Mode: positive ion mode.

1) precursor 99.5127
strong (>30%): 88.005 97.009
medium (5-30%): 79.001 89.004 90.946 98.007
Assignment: Not annotated. Eluted at 6.9 min.

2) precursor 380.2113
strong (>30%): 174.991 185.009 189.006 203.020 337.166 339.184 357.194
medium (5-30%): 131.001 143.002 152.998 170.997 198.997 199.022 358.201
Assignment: Not annotated. Eluted at 7.4 min.

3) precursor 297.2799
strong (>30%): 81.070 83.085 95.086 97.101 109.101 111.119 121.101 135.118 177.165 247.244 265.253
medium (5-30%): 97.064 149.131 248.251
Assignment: The ion is C19H37O2+. Eluted at 7.0 min.

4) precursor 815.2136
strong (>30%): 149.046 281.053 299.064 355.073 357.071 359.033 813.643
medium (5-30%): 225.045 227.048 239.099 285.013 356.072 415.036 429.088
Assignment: No annotation. Eluted at 9.4 min.

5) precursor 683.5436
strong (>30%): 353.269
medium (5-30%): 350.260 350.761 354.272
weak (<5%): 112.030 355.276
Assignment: The ion is C38H76NaO8+. Eluted at 6.6 min.

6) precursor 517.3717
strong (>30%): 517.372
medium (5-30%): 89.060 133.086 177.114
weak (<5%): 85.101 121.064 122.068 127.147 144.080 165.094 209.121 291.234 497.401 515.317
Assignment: The ion is C26H54NaO8+. This ion alone may not settle the call. Eluted at 5.8 min.

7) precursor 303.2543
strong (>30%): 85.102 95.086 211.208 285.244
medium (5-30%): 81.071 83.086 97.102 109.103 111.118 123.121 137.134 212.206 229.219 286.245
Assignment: [M+H]+ of C17H34O4. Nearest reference: MG 14:0; the fit is partial. The spectrum gives chain length, not branching or attachment site. Compound class: monoacylglycerol. Eluted at 5.9 min.

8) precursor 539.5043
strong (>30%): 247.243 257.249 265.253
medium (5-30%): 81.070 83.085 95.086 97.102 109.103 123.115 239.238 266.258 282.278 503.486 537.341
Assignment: The ion is C34H67O4+. Likely class: Fatty Acyls. Eluted at 9.7 min.

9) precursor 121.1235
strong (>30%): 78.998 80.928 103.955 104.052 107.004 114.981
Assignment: Not annotated. Eluted at 8.1 min.

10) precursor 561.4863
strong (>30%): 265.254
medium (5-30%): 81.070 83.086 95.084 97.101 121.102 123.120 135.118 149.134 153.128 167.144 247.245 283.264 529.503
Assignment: The ion is C36H65O4+. Eluted at 9.8 min.

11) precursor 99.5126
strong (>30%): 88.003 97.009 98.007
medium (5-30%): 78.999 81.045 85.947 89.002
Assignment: No confident match or formula. Eluted at 8.6 min.

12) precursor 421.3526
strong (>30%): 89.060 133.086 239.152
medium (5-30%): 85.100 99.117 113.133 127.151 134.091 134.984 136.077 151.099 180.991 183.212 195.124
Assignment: Ion C23H49O6+, likely [M+H]+ of C23H48O6; structure open. Likely class: Organooxygen compounds. Eluted at 6.3 min.
Possible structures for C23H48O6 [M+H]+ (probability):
  2-[2-[2-[2-(2-tridecoxyethoxy)ethoxy]ethoxy]ethoxy]ethanol, CCCCCCCCCCCCCOCCOCCOCCOCCOCCO (0.46)
  CC(C)CC(C)CC(C)CC(C)COCCOCCOCCOCCOCCO (0.04)
  CC(C)CC(C)CCCC(C)CCOCCOCCOCCOCCOCCO (0.03)
  something else (0.47)

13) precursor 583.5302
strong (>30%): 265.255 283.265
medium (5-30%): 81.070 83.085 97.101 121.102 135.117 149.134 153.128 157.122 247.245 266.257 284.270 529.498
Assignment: The ion is C36H71O5+. Likely class: Fatty Acyls. Eluted at 9.5 min.

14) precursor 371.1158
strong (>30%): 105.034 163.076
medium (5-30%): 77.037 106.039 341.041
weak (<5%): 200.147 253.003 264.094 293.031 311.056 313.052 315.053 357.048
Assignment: Unknown. Eluted at 5.6 min.

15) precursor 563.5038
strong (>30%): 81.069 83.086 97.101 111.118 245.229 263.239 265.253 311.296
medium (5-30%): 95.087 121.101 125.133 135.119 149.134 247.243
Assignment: The ion is C36H67O4+. Likely class: Fatty Acyls. Eluted at 8.6 min.

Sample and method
Source: Homo sapiens
Instrument: maXis
Study design: Fecal metabolomics of infants sampled at two time points, with some infants classed by rotavirus vaccine response. The design allows comparison of time points and of responders versus non-responders.
Sample: extract: ethanol extraction; clinical group: rotavirus vaccine non-responder; material: stool; recent antibiotic use: <6 months
Title: CMI - UVA Fecal Metabolomics 10.11.2018
Keywords: CMI, GNPS, Fecal, Metabolomics
